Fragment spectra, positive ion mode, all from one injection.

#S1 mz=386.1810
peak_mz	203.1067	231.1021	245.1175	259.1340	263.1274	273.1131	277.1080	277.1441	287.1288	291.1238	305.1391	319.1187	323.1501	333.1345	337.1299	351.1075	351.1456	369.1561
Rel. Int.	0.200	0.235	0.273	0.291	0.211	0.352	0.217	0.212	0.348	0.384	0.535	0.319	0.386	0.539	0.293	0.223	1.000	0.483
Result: Likely formula C18H24O8 ([M+NH4]+, ion C18H28NO8+). Estimated probability 0.99. RT 5.3 min.
Fragment ions: 369.1561 C18H25O8+ loss of NH3 | 351.1456 C18H23O7+ loss of H2O + NH3 | 337.1299 C17H21O7+ loss of CH7NO | 333.1345 C18H21O6+ loss of 2 H2O + NH3 | 323.1501 C17H23O6+ loss of CH5NO2 | 319.1187 C17H19O6+ loss of CH9NO2 | 305.1391 C17H21O5+ loss of CH7NO3 | 291.1238 C16H19O5+ loss of C2H9NO3 | 287.1288 C17H19O4+ loss of CH9NO4 | 277.1441 C16H21O4+ | 277.1080 C15H17O5+ | 273.1131 C16H17O4+ | 263.1274 C15H19O4+ | 259.1340 C16H19O3+ | 245.1175 C15H17O3+ | 203.1067 C13H15O2+

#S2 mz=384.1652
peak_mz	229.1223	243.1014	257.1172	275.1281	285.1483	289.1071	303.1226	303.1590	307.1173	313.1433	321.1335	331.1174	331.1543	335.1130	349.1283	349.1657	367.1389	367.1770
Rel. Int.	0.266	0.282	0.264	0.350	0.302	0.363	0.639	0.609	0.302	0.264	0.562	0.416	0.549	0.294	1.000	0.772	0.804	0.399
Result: Composition C18H26NO8+; not identified further. Estimated probability 1.00. RT 5.3 min.
Fragment ions: 367.1389 C18H23O8+ loss of NH3 | 349.1283 C18H21O7+ loss of H2O + NH3 | 335.1130 C17H19O7+ loss of CH7NO | 331.1174 C18H19O6+ loss of 2 H2O + NH3 | 321.1335 C17H21O6+ loss of CH5NO2 | 307.1173 C16H19O6+ loss of C2H7NO2 | 303.1226 C17H19O5+ loss of CH7NO3 | 289.1071 C16H17O5+ loss of C2H9NO3 | 275.1281 C16H19O4+ | 257.1172 C16H17O3+ | 243.1014 C15H15O3+ | 229.1223 C15H17O2+

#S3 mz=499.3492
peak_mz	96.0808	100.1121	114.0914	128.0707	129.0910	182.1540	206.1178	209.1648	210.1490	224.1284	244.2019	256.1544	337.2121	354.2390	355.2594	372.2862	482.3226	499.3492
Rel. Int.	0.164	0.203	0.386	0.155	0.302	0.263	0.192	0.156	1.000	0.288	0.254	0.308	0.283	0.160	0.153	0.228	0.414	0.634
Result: Likely formula C25H46N4O6 ([M+H]+, ion C25H47N4O6+). Class: Fatty Acyls. Estimated probability 1.00. RT 5.3 min.
Fragment ions: 499.3492 precursor | 482.3226 C25H44N3O6+ loss of NH3 | 372.2862 C19H38N3O4+ | 355.2594 C19H35N2O4+ | 354.2390 C18H32N3O4+ | 337.2121 C18H29N2O4+ | 256.1544 C13H22NO4+ | 244.2019 C12H26N3O2+ | 224.1284 C12H18NO3+ | 210.1490 C12H20NO2+ | 209.1648 C12H21N2O+ | 206.1178 C12H16NO2+ | 182.1540 C11H20NO+ | 129.0910 C7H13O2+ | 128.0707 C6H10NO2+ | 114.0914 C6H12NO+ | 100.1121 C6H14N+ | 96.0808 C6H10N+

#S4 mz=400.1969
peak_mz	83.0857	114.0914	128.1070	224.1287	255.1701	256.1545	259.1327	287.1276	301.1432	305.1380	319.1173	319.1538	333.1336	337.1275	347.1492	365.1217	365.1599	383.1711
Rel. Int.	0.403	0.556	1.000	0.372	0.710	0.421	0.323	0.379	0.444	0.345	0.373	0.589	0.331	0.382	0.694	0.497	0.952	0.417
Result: Composition C19H30NO8+; not identified further. Estimated probability 1.00. RT 5.3 min.
Fragment ions: 383.1711 C19H27O8+ loss of NH3 | 365.1599 C19H25O7+ loss of H2O + NH3 | 347.1492 C19H23O6+ loss of 2 H2O + NH3 | 337.1275 C17H21O7+ loss of C2H9NO | 333.1336 C18H21O6+ loss of CH9NO2 | 319.1538 C18H23O5+ loss of CH7NO3 | 319.1173 C17H19O6+ loss of C2H11NO2 | 305.1380 C17H21O5+ loss of C2H9NO3 | 301.1432 C18H21O4+ loss of CH9NO4 | 287.1276 C17H19O4+ | 259.1327 C16H19O3+ | 256.1545 C13H22NO4+ | 224.1287 C12H18NO3+ | 83.0857 C6H11+

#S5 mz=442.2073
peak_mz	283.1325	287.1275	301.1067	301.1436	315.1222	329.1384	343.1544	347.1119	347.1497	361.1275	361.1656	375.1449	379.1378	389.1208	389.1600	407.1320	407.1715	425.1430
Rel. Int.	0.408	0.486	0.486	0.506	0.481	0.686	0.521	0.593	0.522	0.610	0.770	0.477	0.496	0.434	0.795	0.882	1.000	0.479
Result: Likely formula C21H28O9 ([M+NH4]+, ion C21H32NO9+). Estimated probability 0.98. RT 5.4 min.
Fragment ions: 407.1715 C21H27O8+ loss of H2O + NH3 | 389.1600 C21H25O7+ loss of 2 H2O + NH3 | 379.1378 C19H23O8+ loss of C2H9NO | 375.1449 C20H23O7+ loss of CH9NO2 | 361.1656 C20H25O6+ loss of CH7NO3 | 361.1275 C19H21O7+ loss of C2H11NO2 | 347.1497 C19H23O6+ loss of C2H9NO3 | 347.1119 C18H19O7+ loss of C3H13NO2 | 343.1544 C20H23O5+ loss of CH9NO4 | 329.1384 C19H21O5+ | 315.1222 C18H19O5+ | 301.1436 C18H21O4+ | 283.1325 C18H19O3+

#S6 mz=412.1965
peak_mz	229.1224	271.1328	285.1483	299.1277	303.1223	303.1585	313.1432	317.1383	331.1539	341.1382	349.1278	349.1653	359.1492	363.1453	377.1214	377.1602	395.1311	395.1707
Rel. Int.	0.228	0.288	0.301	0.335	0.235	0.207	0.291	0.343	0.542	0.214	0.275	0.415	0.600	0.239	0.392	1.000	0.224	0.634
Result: Likely formula C20H26O8 ([M+NH4]+, ion C20H30NO8+). Estimated probability 0.99. RT 5.4 min.
Fragment ions: 395.1707 C20H27O8+ loss of NH3 | 377.1602 C20H25O7+ loss of H2O + NH3 | 363.1453 C19H23O7+ loss of CH7NO | 359.1492 C20H23O6+ loss of 2 H2O + NH3 | 349.1653 C19H25O6+ loss of CH5NO2 | 349.1278 C18H21O7+ loss of C2H9NO | 341.1382 C20H21O5+ loss of H9NO3 | 331.1539 C19H23O5+ loss of CH7NO3 | 317.1383 C18H21O5+ loss of C2H9NO3 | 313.1432 C19H21O4+ loss of CH9NO4 | 303.1585 C18H23O4+ | 303.1223 C17H19O5+ | 299.1277 C18H19O4+ | 285.1483 C18H21O3+ | 271.1328 C17H19O3+ | 229.1224 C15H17O2+

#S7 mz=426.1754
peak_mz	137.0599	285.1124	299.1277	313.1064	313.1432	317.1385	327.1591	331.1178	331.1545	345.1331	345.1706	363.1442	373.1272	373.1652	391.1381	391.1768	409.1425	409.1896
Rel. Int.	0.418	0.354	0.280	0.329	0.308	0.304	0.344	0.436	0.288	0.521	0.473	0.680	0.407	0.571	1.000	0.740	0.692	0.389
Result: Composition C20H28NO9+; not identified further. Estimated probability 1.00. RT 5.4 min.
Fragment ions: 391.1381 C20H23O8+ loss of H2O + NH3 | 373.1272 C20H21O7+ loss of 2 H2O + NH3 | 363.1442 C19H23O7+ loss of CH5NO2 | 345.1331 C19H21O6+ loss of CH7NO3 | 331.1545 C19H23O5+ loss of CH5NO4 | 331.1178 C18H19O6+ loss of C2H9NO3 | 317.1385 C18H21O5+ | 313.1432 C19H21O4+ | 313.1064 C18H17O5+ | 299.1277 C18H19O4+ | 285.1124 C17H17O4+ | 137.0599 C8H9O2+

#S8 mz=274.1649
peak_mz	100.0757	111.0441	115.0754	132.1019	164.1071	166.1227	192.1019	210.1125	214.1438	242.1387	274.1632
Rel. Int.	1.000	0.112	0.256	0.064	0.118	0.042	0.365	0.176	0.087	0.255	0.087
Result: Likely formula C13H23NO5 ([M+H]+, ion C13H24NO5+). Class: Fatty Acyls. Estimated probability 0.99. RT 5.4 min.
Fragment ions: 274.1632 precursor | 242.1387 C12H20NO4+ loss of CH4O | 214.1438 C11H20NO3+ loss of C2H4O2 | 210.1125 C11H16NO3+ loss of C2H8O2 | 192.1019 C11H14NO2+ loss of C2H10O3 | 166.1227 C10H16NO+ | 164.1071 C10H14NO+ | 132.1019 C6H14NO2+ | 115.0754 C6H11O2+ | 111.0441 C6H7O2+ | 100.0757 C5H10NO+

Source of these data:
Source given for the study: environmental samples
Acquired on: Q Exactive
Preparation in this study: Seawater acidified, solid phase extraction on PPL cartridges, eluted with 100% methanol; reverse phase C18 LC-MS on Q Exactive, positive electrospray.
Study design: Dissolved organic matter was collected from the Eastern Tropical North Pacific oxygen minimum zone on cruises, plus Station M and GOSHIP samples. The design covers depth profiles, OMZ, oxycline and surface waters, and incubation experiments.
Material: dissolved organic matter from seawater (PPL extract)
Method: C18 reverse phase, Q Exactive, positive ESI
Extract: solid phase extraction (PPL), methanol
Project: Lab ETNP 2017 and 2018
Repository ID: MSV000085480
